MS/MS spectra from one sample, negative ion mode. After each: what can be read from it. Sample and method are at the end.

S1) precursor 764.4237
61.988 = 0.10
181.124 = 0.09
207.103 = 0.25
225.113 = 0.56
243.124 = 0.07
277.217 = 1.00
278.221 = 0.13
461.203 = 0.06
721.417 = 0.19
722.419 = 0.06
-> No annotation. CE 27.5.

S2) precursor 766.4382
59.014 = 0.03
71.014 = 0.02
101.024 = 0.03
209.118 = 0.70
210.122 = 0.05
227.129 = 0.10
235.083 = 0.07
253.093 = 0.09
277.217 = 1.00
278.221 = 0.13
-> No confident match or formula. CE 27.5.

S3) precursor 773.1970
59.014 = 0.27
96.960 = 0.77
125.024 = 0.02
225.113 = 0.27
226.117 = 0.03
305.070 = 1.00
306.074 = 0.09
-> Unknown. CE 27.5.

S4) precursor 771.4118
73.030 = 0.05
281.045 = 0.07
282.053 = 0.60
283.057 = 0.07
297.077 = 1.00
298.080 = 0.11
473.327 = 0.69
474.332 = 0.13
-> No confident match or formula. CE 27.5.

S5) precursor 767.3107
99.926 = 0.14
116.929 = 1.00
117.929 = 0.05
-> Unknown. CE 27.5.

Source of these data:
Source given for the study: Callistemon rigidus
Instrument: Q Exactive
Title: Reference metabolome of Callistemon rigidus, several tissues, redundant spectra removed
